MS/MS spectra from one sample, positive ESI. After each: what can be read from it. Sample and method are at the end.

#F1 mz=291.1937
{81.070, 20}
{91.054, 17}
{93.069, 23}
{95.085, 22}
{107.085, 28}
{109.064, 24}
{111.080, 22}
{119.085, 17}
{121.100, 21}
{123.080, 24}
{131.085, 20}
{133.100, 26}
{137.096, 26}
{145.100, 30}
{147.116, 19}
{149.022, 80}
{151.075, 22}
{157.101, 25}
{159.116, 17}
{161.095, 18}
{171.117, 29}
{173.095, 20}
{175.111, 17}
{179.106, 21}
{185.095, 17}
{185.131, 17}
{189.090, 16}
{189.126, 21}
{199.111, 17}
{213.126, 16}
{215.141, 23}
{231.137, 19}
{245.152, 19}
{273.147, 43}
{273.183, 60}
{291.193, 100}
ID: Composition C18H27O3+; not identified further. Estimated probability 1.00. RT = 476 s.
Peaks:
81.070: C6H9+
91.054: C7H7+
93.069: C7H9+ (C11H18O3 lost)
95.085: C7H11+ (C11H16O3 lost)
107.085: C8H11+ (C10H16O3 lost)
109.064: C7H9O+ (C11H18O2 lost)
111.080: C7H11O+ (C11H16O2 lost)
119.085: C9H11+ (C9H16O3 lost)
121.100: C9H13+ (C9H14O3 lost)
123.080: C8H11O+ (C10H16O2 lost)
131.085: C10H11+ (C8H16O3 lost)
133.100: C10H13+ (C8H14O3 lost)
137.096: C9H13O+ (C9H14O2 lost)
145.100: C11H13+ (C7H14O3 lost)
147.116: C11H15+ (C7H12O3 lost)
149.022: C8H5O3+ (C10H22 lost)
151.075: C9H11O2+ (C9H16O lost)
157.101: C12H13+ (C6H14O3 lost)
159.116: C12H15+ (C6H12O3 lost)
161.095: C11H13O+ (C7H14O2 lost)
171.117: C13H15+ (C5H12O3 lost)
173.095: C12H13O+ (C6H14O2 lost)
175.111: C12H15O+ (C6H12O2 lost)
179.106: C11H15O2+ (C7H12O lost)
185.131: C14H17+ (C4H10O3 lost)
189.090: C12H13O2+ (C6H14O lost)
189.126: C13H17O+ (C5H10O2 lost)
213.126: C15H17O+ (C3H10O2 lost)
215.141: C15H19O+ (C3H8O2 lost)
231.137: C15H19O2+ (C3H8O lost)
245.152: C16H21O2+ (C2H6O lost)
273.183: C18H25O2+ (H2O lost)
291.193: precursor

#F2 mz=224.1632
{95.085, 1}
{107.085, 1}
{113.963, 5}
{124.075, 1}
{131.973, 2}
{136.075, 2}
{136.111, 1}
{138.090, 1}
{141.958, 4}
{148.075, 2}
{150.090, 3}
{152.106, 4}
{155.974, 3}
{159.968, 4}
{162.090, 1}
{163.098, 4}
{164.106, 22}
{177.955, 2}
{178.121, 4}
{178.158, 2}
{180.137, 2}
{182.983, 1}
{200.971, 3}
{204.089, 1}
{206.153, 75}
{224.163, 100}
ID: Ion C13H22NO2+, likely [M+H]+ of C13H21NO2; structure open. Estimated probability 0.87. RT = 472 s.
Peaks:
152.106: C9H14NO+ (C4H8O lost)
164.106: C10H14NO+ (C3H8O lost)
178.121: C11H16NO+ (C2H6O lost)
206.153: C13H20NO+ (H2O lost)
224.163: precursor

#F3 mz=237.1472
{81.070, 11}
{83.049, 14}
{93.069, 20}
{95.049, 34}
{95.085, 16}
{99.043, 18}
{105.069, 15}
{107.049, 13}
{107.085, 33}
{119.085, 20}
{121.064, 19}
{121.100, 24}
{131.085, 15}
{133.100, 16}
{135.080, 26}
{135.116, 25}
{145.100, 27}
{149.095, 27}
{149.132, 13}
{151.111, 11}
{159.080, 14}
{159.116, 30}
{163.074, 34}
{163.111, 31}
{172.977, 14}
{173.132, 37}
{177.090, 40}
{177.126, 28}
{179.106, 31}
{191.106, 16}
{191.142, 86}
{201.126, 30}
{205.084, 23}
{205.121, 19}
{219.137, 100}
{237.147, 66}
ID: Ion C14H21O3+, likely [M+H]+ of C14H20O3; structure open. Estimated probability 0.90. RT = 464 s.
Peaks:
81.070: C6H9+ (C8H12O3 lost)
83.049: C5H7O+ (C9H14O2 lost)
93.069: C7H9+ (C7H12O3 lost)
95.049: C6H7O+ (C8H14O2 lost)
95.085: C7H11+ (C7H10O3 lost)
99.043: C5H7O2+ (C9H14O lost)
105.069: C8H9+ (C6H12O3 lost)
107.049: C7H7O+ (C7H14O2 lost)
107.085: C8H11+ (C6H10O3 lost)
119.085: C9H11+ (C5H10O3 lost)
121.064: C8H9O+ (C6H12O2 lost)
121.100: C9H13+ (C5H8O3 lost)
131.085: C10H11+ (C4H10O3 lost)
133.100: C10H13+ (C4H8O3 lost)
135.080: C9H11O+ (C5H10O2 lost)
135.116: C10H15+ (C4H6O3 lost)
145.100: C11H13+ (C3H8O3 lost)
149.095: C10H13O+ (C4H8O2 lost)
149.132: C11H17+ (C3H4O3 lost)
151.111: C10H15O+ (C4H6O2 lost)
159.080: C11H11O+ (C3H10O2 lost)
159.116: C12H15+ (C2H6O3 lost)
163.074: C10H11O2+ (C4H10O lost)
163.111: C11H15O+ (C3H6O2 lost)
173.132: C13H17+ (CH2O2 + H2O lost)
177.090: C11H13O2+ (C3H8O lost)
177.126: C12H17O+ (C2H4O2 lost)
179.106: C11H15O2+ (C3H6O lost)
191.106: C12H15O2+ (C2H6O lost)
191.142: C13H19O+ (CH2O2 lost)
201.126: C14H17O+ (2 H2O lost)
205.121: C13H17O2+ (CH4O lost)
219.137: C14H19O2+ (H2O lost)
237.147: precursor

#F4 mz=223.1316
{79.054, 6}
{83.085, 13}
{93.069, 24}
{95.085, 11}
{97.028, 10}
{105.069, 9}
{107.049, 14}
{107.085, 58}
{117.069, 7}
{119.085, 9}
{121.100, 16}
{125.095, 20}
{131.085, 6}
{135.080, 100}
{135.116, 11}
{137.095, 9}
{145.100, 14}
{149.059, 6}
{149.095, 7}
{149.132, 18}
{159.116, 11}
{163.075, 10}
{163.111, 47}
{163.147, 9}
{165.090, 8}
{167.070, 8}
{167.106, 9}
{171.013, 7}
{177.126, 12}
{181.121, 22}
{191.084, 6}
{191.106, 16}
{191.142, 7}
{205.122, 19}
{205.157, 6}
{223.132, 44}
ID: Composition C13H19O3+; not identified further. Estimated probability 0.98. RT = 476 s.
Peaks:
79.054: C6H7+ (C7H12O3 lost)
83.085: C6H11+ (C7H8O3 lost)
93.069: C7H9+ (C6H10O3 lost)
95.085: C7H11+ (C6H8O3 lost)
97.028: C5H5O2+ (C8H14O lost)
105.069: C8H9+ (C5H10O3 lost)
107.049: C7H7O+ (C6H12O2 lost)
107.085: C8H11+ (C5H8O3 lost)
117.069: C9H9+ (C4H10O3 lost)
119.085: C9H11+ (C4H8O3 lost)
121.100: C9H13+ (C4H6O3 lost)
125.095: C8H13O+ (C5H6O2 lost)
131.085: C10H11+ (C3H8O3 lost)
135.080: C9H11O+ (C4H8O2 lost)
135.116: C10H15+ (C3H4O3 lost)
137.095: C9H13O+ (C4H6O2 lost)
145.100: C11H13+ (C2H6O3 lost)
149.059: C9H9O2+ (C4H10O lost)
149.095: C10H13O+ (C3H6O2 lost)
149.132: C11H17+ (C2H2O3 lost)
159.116: C12H15+ (CH2O2 + H2O lost)
163.075: C10H11O2+ (C3H8O lost)
163.111: C11H15O+ (C2H4O2 lost)
165.090: C10H13O2+ (C3H6O lost)
167.070: C9H11O3+ (C4H8 lost)
167.106: C10H15O2+ (C3H4O lost)
177.126: C12H17O+ (CH2O2 lost)
181.121: C11H17O2+ (C2H2O lost)
191.106: C12H15O2+ (CH4O lost)
205.122: C13H17O2+ (H2O lost)
223.132: precursor

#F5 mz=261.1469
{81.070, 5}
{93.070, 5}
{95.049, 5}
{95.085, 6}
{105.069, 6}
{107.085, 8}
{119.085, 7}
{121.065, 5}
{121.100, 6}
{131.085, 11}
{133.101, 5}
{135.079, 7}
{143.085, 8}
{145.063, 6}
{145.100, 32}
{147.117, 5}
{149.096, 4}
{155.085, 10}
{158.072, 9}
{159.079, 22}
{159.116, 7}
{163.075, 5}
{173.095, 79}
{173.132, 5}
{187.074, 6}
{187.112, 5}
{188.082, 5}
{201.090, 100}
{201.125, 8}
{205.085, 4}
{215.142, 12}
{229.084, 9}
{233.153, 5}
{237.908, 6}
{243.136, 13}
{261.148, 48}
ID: Composition C16H21O3+; not identified further. Estimated probability 1.00. RT = 470 s.
Peaks:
81.070: C6H9+ (C10H12O3 lost)
93.070: C7H9+ (C9H12O3 lost)
95.049: C6H7O+ (C10H14O2 lost)
95.085: C7H11+ (C9H10O3 lost)
105.069: C8H9+ (C8H12O3 lost)
107.085: C8H11+ (C8H10O3 lost)
119.085: C9H11+ (C7H10O3 lost)
121.065: C8H9O+ (C8H12O2 lost)
121.100: C9H13+ (C7H8O3 lost)
131.085: C10H11+ (C6H10O3 lost)
133.101: C10H13+ (C6H8O3 lost)
135.079: C9H11O+ (C7H10O2 lost)
143.085: C11H11+ (C5H10O3 lost)
145.063: C10H9O+ (C6H12O2 lost)
145.100: C11H13+ (C5H8O3 lost)
149.096: C10H13O+ (C6H8O2 lost)
155.085: C12H11+ (C4H10O3 lost)
159.079: C11H11O+ (C5H10O2 lost)
159.116: C12H15+ (C4H6O3 lost)
163.075: C10H11O2+ (C6H10O lost)
173.095: C12H13O+ (C4H8O2 lost)
173.132: C13H17+ (C3H4O3 lost)
187.074: C12H11O2+ (C4H10O lost)
187.112: C13H15O+ (C3H6O2 lost)
201.090: C13H13O2+ (C3H8O lost)
201.125: C14H17O+ (C2H4O2 lost)
205.085: C12H13O3+ (C4H8 lost)
215.142: C15H19O+ (CH2O2 lost)
233.153: C15H21O2+ (CO lost)
243.136: C16H19O2+ (H2O lost)
261.148: precursor

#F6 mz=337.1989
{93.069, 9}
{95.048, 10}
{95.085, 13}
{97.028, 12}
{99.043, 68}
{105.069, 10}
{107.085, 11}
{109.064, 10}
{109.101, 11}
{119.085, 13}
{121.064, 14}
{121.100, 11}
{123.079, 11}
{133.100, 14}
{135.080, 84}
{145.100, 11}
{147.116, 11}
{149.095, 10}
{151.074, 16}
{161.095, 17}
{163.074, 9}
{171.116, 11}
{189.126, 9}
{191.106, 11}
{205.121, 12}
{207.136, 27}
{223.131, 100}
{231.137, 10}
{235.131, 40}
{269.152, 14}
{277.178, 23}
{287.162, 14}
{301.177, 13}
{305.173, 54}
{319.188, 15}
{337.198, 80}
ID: Composition C19H29O5+; not identified further. Estimated probability 0.96. RT = 476 s.
Peaks:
93.069: C7H9+
95.048: C6H7O+
95.085: C7H11+
97.028: C5H5O2+
99.043: C5H7O2+
105.069: C8H9+
107.085: C8H11+
109.064: C7H9O+
109.101: C8H13+
119.085: C9H11+
121.064: C8H9O+
121.100: C9H13+
123.079: C8H11O+
133.100: C10H13+
135.080: C9H11O+
145.100: C11H13+ (C8H16O5 lost)
147.116: C11H15+ (C8H14O5 lost)
149.095: C10H13O+ (C9H16O4 lost)
151.074: C9H11O2+ (C10H18O3 lost)
161.095: C11H13O+ (C8H16O4 lost)
163.074: C10H11O2+ (C9H18O3 lost)
171.116: C13H15+ (C6H14O5 lost)
189.126: C13H17O+ (C6H12O4 lost)
191.106: C12H15O2+ (C7H14O3 lost)
205.121: C13H17O2+ (C6H12O3 lost)
207.136: C13H19O2+ (C6H10O3 lost)
223.131: C13H19O3+ (C6H10O2 lost)
231.137: C15H19O2+ (C4H10O3 lost)
235.131: C14H19O3+ (C5H10O2 lost)
269.152: C18H21O2+ (CH8O3 lost)
277.178: C17H25O3+ (C2H4O2 lost)
287.162: C18H23O3+ (CH6O2 lost)
301.177: C19H25O3+ (2 H2O lost)
305.173: C18H25O4+ (CH4O lost)
319.188: C19H27O4+ (H2O lost)
337.198: precursor

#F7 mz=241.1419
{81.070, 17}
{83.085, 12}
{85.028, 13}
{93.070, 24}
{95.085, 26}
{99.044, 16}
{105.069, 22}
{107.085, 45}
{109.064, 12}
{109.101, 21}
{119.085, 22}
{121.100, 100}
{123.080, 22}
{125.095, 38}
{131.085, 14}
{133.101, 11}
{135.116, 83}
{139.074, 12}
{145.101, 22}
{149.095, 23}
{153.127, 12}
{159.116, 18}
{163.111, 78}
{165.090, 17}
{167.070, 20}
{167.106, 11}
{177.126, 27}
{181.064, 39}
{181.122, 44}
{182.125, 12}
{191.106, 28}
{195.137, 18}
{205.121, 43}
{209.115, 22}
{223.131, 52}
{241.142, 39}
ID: Ion C13H21O4+, likely [M+H]+ of C13H20O4; structure open. Estimated probability 0.94. RT = 468 s.
Peaks:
81.070: C6H9+ (C7H12O4 lost)
83.085: C6H11+ (C7H10O4 lost)
85.028: C4H5O2+ (C9H16O2 lost)
93.070: C7H9+ (C6H12O4 lost)
95.085: C7H11+ (C6H10O4 lost)
99.044: C5H7O2+ (C8H14O2 lost)
105.069: C8H9+ (C5H12O4 lost)
107.085: C8H11+ (C5H10O4 lost)
109.064: C7H9O+ (C6H12O3 lost)
109.101: C8H13+ (C5H8O4 lost)
119.085: C9H11+ (C4H10O4 lost)
121.100: C9H13+ (C4H8O4 lost)
123.080: C8H11O+ (C5H10O3 lost)
125.095: C8H13O+ (C5H8O3 lost)
131.085: C10H11+ (C3H10O4 lost)
133.101: C10H13+ (C3H8O4 lost)
135.116: C10H15+ (C3H6O4 lost)
139.074: C8H11O2+ (C5H10O2 lost)
145.101: C11H13+ (C2H8O4 lost)
149.095: C10H13O+ (C3H8O3 lost)
153.127: C10H17O+ (C3H4O3 lost)
159.116: C12H15+ (CH6O4 lost)
163.111: C11H15O+ (C2H6O3 lost)
165.090: C10H13O2+ (C3H8O2 lost)
167.070: C9H11O3+ (C4H10O lost)
167.106: C10H15O2+ (C3H6O2 lost)
177.126: C12H17O+ (CH2O2 + H2O lost)
181.122: C11H17O2+ (C2H4O2 lost)
191.106: C12H15O2+ (CH6O2 lost)
195.137: C12H19O2+ (CH2O2 lost)
205.121: C13H17O2+ (2 H2O lost)
209.115: C12H17O3+ (CH4O lost)
223.131: C13H19O3+ (H2O lost)
241.142: precursor

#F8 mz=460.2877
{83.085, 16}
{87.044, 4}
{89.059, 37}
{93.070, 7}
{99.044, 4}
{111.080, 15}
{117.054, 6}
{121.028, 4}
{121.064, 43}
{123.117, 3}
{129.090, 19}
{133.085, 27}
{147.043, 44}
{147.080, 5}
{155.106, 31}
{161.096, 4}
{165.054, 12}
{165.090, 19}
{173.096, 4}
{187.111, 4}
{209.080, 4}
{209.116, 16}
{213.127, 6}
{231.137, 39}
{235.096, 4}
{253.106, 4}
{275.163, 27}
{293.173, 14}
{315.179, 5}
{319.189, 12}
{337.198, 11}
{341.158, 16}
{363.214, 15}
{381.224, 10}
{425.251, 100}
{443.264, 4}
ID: Ion C23H42NO8+, likely [M+NH4]+ of C23H38O8; structure open. Likely class: Organooxygen compounds. Estimated probability 0.97. RT = 458 s.
Peaks:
83.085: C6H11+
87.044: C4H7O2+
89.059: C4H9O2+
93.070: C7H9+
99.044: C5H7O2+
111.080: C7H11O+
117.054: C5H9O3+
121.028: C7H5O2+
121.064: C8H9O+
129.090: C7H13O2+
133.085: C6H13O3+
147.043: C9H7O2+
147.080: C10H11O+
155.106: C9H15O2+
161.096: C11H13O+
165.054: C9H9O3+
165.090: C10H13O2+
209.116: C12H17O3+
213.127: C15H17O+
231.137: C15H19O2+
315.179: C16H27O6+ (C7H15NO2 lost)
363.214: C21H31O5+ (C2H11NO3 lost)
381.224: C21H33O6+ (C2H9NO2 lost)
425.251: C23H37O7+ (H2O + NH3 lost)

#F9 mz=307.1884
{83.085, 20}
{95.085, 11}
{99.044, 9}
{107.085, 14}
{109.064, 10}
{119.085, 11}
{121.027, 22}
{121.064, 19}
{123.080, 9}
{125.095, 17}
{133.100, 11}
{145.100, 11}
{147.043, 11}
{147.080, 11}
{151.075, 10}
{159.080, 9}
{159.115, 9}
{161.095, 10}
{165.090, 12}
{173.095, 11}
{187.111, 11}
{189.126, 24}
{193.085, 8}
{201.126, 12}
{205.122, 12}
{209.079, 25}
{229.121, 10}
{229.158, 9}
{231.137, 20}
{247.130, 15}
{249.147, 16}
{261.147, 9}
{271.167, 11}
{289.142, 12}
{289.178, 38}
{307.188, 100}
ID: Composition C18H27O4+; not identified further. Estimated probability 1.00. RT = 475 s.
Peaks:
83.085: C6H11+
95.085: C7H11+
99.044: C5H7O2+
107.085: C8H11+
109.064: C7H9O+ (C11H18O3 lost)
119.085: C9H11+ (C9H16O4 lost)
121.027: C7H5O2+ (C11H22O2 lost)
121.064: C8H9O+ (C10H18O3 lost)
123.080: C8H11O+ (C10H16O3 lost)
125.095: C8H13O+ (C10H14O3 lost)
133.100: C10H13+ (C8H14O4 lost)
145.100: C11H13+ (C7H14O4 lost)
147.043: C9H7O2+ (C9H20O2 lost)
147.080: C10H11O+ (C8H16O3 lost)
151.075: C9H11O2+ (C9H16O2 lost)
159.080: C11H11O+ (C7H16O3 lost)
159.115: C12H15+ (C6H12O4 lost)
161.095: C11H13O+ (C7H14O3 lost)
165.090: C10H13O2+ (C8H14O2 lost)
173.095: C12H13O+ (C6H14O3 lost)
187.111: C13H15O+ (C5H12O3 lost)
189.126: C13H17O+ (C5H10O3 lost)
193.085: C11H13O3+ (C7H14O lost)
201.126: C14H17O+ (C4H10O3 lost)
205.122: C13H17O2+ (C5H10O2 lost)
209.079: C11H13O4+ (C7H14 lost)
229.121: C15H17O2+ (C3H10O2 lost)
229.158: C16H21O+ (C2H6O3 lost)
247.130: C15H19O3+ (C3H8O lost)
249.147: C15H21O3+ (C3H6O lost)
261.147: C16H21O3+ (C2H6O lost)
271.167: C18H23O2+ (2 H2O lost)
289.178: C18H25O3+ (H2O lost)
307.188: precursor

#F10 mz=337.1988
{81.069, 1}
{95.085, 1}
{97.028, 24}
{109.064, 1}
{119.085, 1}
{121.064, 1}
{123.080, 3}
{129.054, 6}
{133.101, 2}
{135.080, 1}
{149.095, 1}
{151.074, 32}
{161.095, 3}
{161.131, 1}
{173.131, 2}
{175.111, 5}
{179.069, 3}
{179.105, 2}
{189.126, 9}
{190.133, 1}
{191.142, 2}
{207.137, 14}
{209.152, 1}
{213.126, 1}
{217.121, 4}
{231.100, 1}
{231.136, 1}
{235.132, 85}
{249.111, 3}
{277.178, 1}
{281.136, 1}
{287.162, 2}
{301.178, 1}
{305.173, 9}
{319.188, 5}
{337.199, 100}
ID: Ion C19H29O5+, likely [M+H]+ of C19H28O5; structure open. Estimated probability 0.83. RT = 463 s.
Peaks:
97.028: C5H5O2+
129.054: C6H9O3+
151.074: C9H11O2+ (C10H18O3 lost)
175.111: C12H15O+ (C7H14O4 lost)
189.126: C13H17O+ (C6H12O4 lost)
207.137: C13H19O2+ (C6H10O3 lost)
217.121: C14H17O2+ (C5H12O3 lost)
235.132: C14H19O3+ (C5H10O2 lost)
305.173: C18H25O4+ (CH4O lost)
319.188: C19H27O4+ (H2O lost)
337.199: precursor

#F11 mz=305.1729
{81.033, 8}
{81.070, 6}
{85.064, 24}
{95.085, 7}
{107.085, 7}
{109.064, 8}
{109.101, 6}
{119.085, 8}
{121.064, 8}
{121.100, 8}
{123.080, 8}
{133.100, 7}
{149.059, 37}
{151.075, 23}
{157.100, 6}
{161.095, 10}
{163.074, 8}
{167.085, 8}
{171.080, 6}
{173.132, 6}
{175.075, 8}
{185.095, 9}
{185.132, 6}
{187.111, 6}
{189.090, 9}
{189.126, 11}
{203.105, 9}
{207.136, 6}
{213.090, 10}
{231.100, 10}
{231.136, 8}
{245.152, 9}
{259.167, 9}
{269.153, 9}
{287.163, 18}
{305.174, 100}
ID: Composition C18H25O4+; not identified further. Estimated probability 0.98. RT = 463 s.
Peaks:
81.033: C5H5O+
81.070: C6H9+
85.064: C5H9O+
95.085: C7H11+
107.085: C8H11+ (C10H14O4 lost)
109.064: C7H9O+ (C11H16O3 lost)
109.101: C8H13+ (C10H12O4 lost)
119.085: C9H11+ (C9H14O4 lost)
121.064: C8H9O+ (C10H16O3 lost)
121.100: C9H13+ (C9H12O4 lost)
123.080: C8H11O+ (C10H14O3 lost)
133.100: C10H13+ (C8H12O4 lost)
149.059: C9H9O2+ (C9H16O2 lost)
151.075: C9H11O2+ (C9H14O2 lost)
157.100: C12H13+ (C6H12O4 lost)
161.095: C11H13O+ (C7H12O3 lost)
163.074: C10H11O2+ (C8H14O2 lost)
167.085: C13H11+ (C5H14O4 lost)
171.080: C12H11O+ (C6H14O3 lost)
173.132: C13H17+ (C5H8O4 lost)
175.075: C11H11O2+ (C7H14O2 lost)
185.095: C13H13O+ (C5H12O3 lost)
185.132: C14H17+ (C4H8O4 lost)
187.111: C13H15O+ (C5H10O3 lost)
189.090: C12H13O2+ (C6H12O2 lost)
189.126: C13H17O+ (C5H8O3 lost)
203.105: C13H15O2+ (C5H10O2 lost)
207.136: C13H19O2+ (C5H6O2 lost)
231.100: C14H15O3+ (C4H10O lost)
231.136: C15H19O2+ (C3H6O2 lost)
245.152: C16H21O2+ (C2H4O2 lost)
259.167: C17H23O2+ (CH2O2 lost)
305.174: precursor

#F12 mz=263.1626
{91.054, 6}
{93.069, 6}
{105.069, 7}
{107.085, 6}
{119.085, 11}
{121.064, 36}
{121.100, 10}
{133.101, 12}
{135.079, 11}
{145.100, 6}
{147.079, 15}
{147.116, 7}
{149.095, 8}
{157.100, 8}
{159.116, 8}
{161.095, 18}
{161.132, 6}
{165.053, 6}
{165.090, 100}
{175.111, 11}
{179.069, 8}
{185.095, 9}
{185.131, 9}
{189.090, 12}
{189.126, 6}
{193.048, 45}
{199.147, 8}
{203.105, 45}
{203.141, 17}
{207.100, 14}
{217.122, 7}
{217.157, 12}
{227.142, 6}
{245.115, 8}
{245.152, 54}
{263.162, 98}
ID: Composition C16H23O3+; not identified further. Estimated probability 1.00. RT = 476 s.
Peaks:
91.054: C7H7+ (C9H16O3 lost)
93.069: C7H9+ (C9H14O3 lost)
105.069: C8H9+ (C8H14O3 lost)
107.085: C8H11+ (C8H12O3 lost)
119.085: C9H11+ (C7H12O3 lost)
121.064: C8H9O+ (C8H14O2 lost)
121.100: C9H13+ (C7H10O3 lost)
133.101: C10H13+ (C6H10O3 lost)
135.079: C9H11O+ (C7H12O2 lost)
145.100: C11H13+ (C5H10O3 lost)
147.079: C10H11O+ (C6H12O2 lost)
147.116: C11H15+ (C5H8O3 lost)
149.095: C10H13O+ (C6H10O2 lost)
157.100: C12H13+ (C4H10O3 lost)
159.116: C12H15+ (C4H8O3 lost)
161.095: C11H13O+ (C5H10O2 lost)
161.132: C12H17+ (C4H6O3 lost)
165.053: C9H9O3+ (C7H14 lost)
165.090: C10H13O2+ (C6H10O lost)
175.111: C12H15O+ (C4H8O2 lost)
179.069: C10H11O3+ (C6H12 lost)
185.095: C13H13O+ (C3H10O2 lost)
185.131: C14H17+ (C2H6O3 lost)
189.090: C12H13O2+ (C4H10O lost)
189.126: C13H17O+ (C3H6O2 lost)
199.147: C15H19+ (CH2O2 + H2O lost)
203.105: C13H15O2+ (C3H8O lost)
203.141: C14H19O+ (C2H4O2 lost)
207.100: C12H15O3+ (C4H8 lost)
217.157: C15H21O+ (CH2O2 lost)
227.142: C16H19O+ (2 H2O lost)
245.152: C16H21O2+ (H2O lost)
263.162: precursor

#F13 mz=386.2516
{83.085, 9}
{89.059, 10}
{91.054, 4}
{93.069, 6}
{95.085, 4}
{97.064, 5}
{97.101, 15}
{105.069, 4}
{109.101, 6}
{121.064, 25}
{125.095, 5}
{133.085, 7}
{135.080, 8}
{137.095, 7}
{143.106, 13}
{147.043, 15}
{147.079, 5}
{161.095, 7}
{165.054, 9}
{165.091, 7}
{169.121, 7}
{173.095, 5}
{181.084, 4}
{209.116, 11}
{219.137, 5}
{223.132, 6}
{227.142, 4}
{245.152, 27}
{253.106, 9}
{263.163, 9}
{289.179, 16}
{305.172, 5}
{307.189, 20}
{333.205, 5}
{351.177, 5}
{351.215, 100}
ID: Ion C20H36NO6+, likely [M+NH4]+ of C20H32O6; structure open. Estimated probability 0.92. RT = 464 s.
Peaks:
83.085: C6H11+
89.059: C4H9O2+
91.054: C7H7+
93.069: C7H9+
95.085: C7H11+
97.064: C6H9O+
97.101: C7H13+
105.069: C8H9+
109.101: C8H13+
121.064: C8H9O+
125.095: C8H13O+
133.085: C6H13O3+
135.080: C9H11O+
137.095: C9H13O+
143.106: C8H15O2+
147.043: C9H7O2+
147.079: C10H11O+
161.095: C11H13O+
165.054: C9H9O3+
165.091: C10H13O2+
169.121: C10H17O2+
173.095: C12H13O+
181.084: C10H13O3+
209.116: C12H17O3+ (C8H19NO3 lost)
223.132: C13H19O3+ (C7H17NO3 lost)
305.172: C18H25O4+ (C2H11NO2 lost)
307.189: C18H27O4+ (C2H9NO2 lost)
351.215: C20H31O5+ (H2O + NH3 lost)

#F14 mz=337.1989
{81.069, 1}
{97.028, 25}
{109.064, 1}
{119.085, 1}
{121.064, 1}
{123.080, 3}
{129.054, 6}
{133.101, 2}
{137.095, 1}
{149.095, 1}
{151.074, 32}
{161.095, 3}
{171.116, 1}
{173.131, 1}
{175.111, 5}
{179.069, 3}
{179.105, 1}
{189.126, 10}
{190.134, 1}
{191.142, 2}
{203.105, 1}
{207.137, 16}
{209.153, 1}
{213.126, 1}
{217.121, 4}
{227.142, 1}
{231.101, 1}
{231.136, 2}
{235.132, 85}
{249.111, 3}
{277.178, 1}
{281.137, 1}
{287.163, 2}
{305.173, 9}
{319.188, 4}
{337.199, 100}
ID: Ion C19H29O5+, likely [M+H]+ of C19H28O5; structure open. Estimated probability 0.83. RT = 457 s.
Peaks:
97.028: C5H5O2+
129.054: C6H9O3+
151.074: C9H11O2+ (C10H18O3 lost)
175.111: C12H15O+ (C7H14O4 lost)
189.126: C13H17O+ (C6H12O4 lost)
207.137: C13H19O2+ (C6H10O3 lost)
217.121: C14H17O2+ (C5H12O3 lost)
235.132: C14H19O3+ (C5H10O2 lost)
305.173: C18H25O4+ (CH4O lost)
319.188: C19H27O4+ (H2O lost)
337.199: precursor

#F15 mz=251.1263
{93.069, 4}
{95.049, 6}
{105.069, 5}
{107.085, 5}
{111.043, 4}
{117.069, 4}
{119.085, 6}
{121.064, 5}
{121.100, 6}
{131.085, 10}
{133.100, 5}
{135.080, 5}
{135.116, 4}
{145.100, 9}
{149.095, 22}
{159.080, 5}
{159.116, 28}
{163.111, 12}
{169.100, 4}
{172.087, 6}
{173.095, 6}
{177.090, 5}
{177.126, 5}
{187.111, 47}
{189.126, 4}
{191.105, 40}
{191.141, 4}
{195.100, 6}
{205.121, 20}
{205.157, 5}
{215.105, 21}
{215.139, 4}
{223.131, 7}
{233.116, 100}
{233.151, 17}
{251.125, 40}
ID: Ion C14H19O4+, likely [M+H]+ of C14H18O4; structure open. Estimated probability 0.85. RT = 458 s.
Peaks:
93.069: C7H9+ (C7H10O4 lost)
95.049: C6H7O+ (C8H12O3 lost)
105.069: C8H9+ (C6H10O4 lost)
107.085: C8H11+ (C6H8O4 lost)
111.043: C6H7O2+ (C8H12O2 lost)
117.069: C9H9+ (C5H10O4 lost)
119.085: C9H11+ (C5H8O4 lost)
121.064: C8H9O+ (C6H10O3 lost)
121.100: C9H13+ (C5H6O4 lost)
131.085: C10H11+ (C4H8O4 lost)
133.100: C10H13+ (C4H6O4 lost)
135.080: C9H11O+ (C5H8O3 lost)
145.100: C11H13+ (C3H6O4 lost)
149.095: C10H13O+ (C4H6O3 lost)
159.080: C11H11O+ (C3H8O3 lost)
159.116: C12H15+ (C2H4O4 lost)
163.111: C11H15O+ (C3H4O3 lost)
169.100: C13H13+ (CH6O4 lost)
173.095: C12H13O+ (C2H6O3 lost)
177.090: C11H13O2+ (C3H6O2 lost)
177.126: C12H17O+ (C2H2O3 lost)
187.111: C13H15O+ (CH2O2 + H2O lost)
191.105: C12H15O2+ (C2H4O2 lost)
195.100: C11H15O3+ (C3H4O lost)
205.121: C13H17O2+ (CH2O2 lost)
215.105: C14H15O2+ (2 H2O lost)
223.131: C13H19O3+ (CO lost)
233.116: C14H17O3+ (H2O lost)
251.125: precursor

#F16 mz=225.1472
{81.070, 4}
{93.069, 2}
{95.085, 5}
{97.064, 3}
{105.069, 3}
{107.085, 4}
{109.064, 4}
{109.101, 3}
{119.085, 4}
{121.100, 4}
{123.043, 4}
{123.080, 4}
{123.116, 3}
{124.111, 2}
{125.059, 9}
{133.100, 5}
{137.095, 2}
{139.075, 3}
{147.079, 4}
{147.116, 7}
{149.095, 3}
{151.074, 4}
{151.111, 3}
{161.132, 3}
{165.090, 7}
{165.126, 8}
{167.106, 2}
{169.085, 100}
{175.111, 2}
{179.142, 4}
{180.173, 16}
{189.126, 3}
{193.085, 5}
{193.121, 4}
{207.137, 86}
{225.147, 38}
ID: Ion C13H21O3+, likely [M+H]+ of C13H20O3; structure open. Estimated probability 0.98. RT = 473 s.
Peaks:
95.085: C7H11+ (C6H10O3 lost)
107.085: C8H11+ (C5H10O3 lost)
109.064: C7H9O+ (C6H12O2 lost)
121.100: C9H13+ (C4H8O3 lost)
125.059: C7H9O2+ (C6H12O lost)
133.100: C10H13+ (C3H8O3 lost)
147.079: C10H11O+ (C3H10O2 lost)
147.116: C11H15+ (C2H6O3 lost)
165.090: C10H13O2+ (C3H8O lost)
165.126: C11H17O+ (C2H4O2 lost)
169.085: C9H13O3+ (C4H8 lost)
179.142: C12H19O+ (CH2O2 lost)
193.121: C12H17O2+ (CH4O lost)
207.137: C13H19O2+ (H2O lost)
225.147: precursor

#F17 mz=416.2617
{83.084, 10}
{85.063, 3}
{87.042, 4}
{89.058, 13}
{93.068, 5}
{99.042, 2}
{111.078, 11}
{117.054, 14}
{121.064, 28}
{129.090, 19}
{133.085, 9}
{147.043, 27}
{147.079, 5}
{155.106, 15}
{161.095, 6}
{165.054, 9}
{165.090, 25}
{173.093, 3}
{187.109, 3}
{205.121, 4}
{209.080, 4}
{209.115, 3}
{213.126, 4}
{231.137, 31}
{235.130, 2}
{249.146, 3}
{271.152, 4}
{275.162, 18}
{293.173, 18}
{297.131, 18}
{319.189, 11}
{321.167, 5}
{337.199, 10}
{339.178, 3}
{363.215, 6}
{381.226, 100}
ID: Ion C21H38NO7+, likely [M+NH4]+ of C21H34O7; structure open. Likely class: Organooxygen compounds. Estimated probability 0.97. RT = 453 s.
Peaks:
117.054: C5H9O3+
121.064: C8H9O+
129.090: C7H13O2+
133.085: C6H13O3+
147.043: C9H7O2+
147.079: C10H11O+
155.106: C9H15O2+
161.095: C11H13O+
165.054: C9H9O3+
165.090: C10H13O2+
213.126: C15H17O+
321.167: C18H25O5+ (C3H13NO2 lost)
337.199: C19H29O5+ (C2H9NO2 lost)
363.215: C21H31O5+ (2 H2O + NH3 lost)
381.226: C21H33O6+ (H2O + NH3 lost)

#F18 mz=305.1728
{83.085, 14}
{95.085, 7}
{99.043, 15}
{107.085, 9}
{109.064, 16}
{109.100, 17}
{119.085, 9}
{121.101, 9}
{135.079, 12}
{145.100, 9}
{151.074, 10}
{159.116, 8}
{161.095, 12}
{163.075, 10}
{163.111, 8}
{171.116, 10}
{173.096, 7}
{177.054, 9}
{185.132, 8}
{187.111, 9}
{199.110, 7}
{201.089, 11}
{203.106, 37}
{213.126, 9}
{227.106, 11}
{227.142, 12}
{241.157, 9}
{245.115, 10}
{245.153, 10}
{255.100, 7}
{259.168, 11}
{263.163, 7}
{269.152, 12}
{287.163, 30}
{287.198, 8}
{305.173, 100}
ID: Composition C18H25O4+; not identified further. Estimated probability 1.00. RT = 474 s.
Peaks:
83.085: C6H11+
95.085: C7H11+
99.043: C5H7O2+
107.085: C8H11+ (C10H14O4 lost)
109.064: C7H9O+ (C11H16O3 lost)
109.100: C8H13+ (C10H12O4 lost)
119.085: C9H11+ (C9H14O4 lost)
121.101: C9H13+ (C9H12O4 lost)
135.079: C9H11O+ (C9H14O3 lost)
145.100: C11H13+ (C7H12O4 lost)
151.074: C9H11O2+ (C9H14O2 lost)
159.116: C12H15+ (C6H10O4 lost)
161.095: C11H13O+ (C7H12O3 lost)
163.075: C10H11O2+ (C8H14O2 lost)
163.111: C11H15O+ (C7H10O3 lost)
171.116: C13H15+ (C5H10O4 lost)
173.096: C12H13O+ (C6H12O3 lost)
177.054: C10H9O3+ (C8H16O lost)
185.132: C14H17+ (C4H8O4 lost)
187.111: C13H15O+ (C5H10O3 lost)
199.110: C14H15O+ (C4H10O3 lost)
201.089: C13H13O2+ (C5H12O2 lost)
203.106: C13H15O2+ (C5H10O2 lost)
213.126: C15H17O+ (C3H8O3 lost)
227.106: C15H15O2+ (C3H10O2 lost)
227.142: C16H19O+ (C2H6O3 lost)
241.157: C17H21O+ (CH2O2 + H2O lost)
245.115: C15H17O3+ (C3H8O lost)
259.168: C17H23O2+ (CH2O2 lost)
263.163: C16H23O3+ (C2H2O lost)
269.152: C18H21O2+ (2 H2O lost)
287.163: C18H23O3+ (H2O lost)
305.173: precursor

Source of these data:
Source given for the study: environmental samples
Instrument: Q Exactive
Study design: Non-targeted LC-MS/MS of seawater dissolved organic matter and sea spray aerosol from a mesocosm experiment with induced phytoplankton blooms. Samples come from three blooms and replicate mesocosm tanks (MART A, B, C), with filter, PPL and methanol blanks.
This injection: extract: PPL solid-phase extraction; material: seawater dissolved organic matter; bloom: 3; setting: BEAST 2018 mesocosm experiment
Dataset: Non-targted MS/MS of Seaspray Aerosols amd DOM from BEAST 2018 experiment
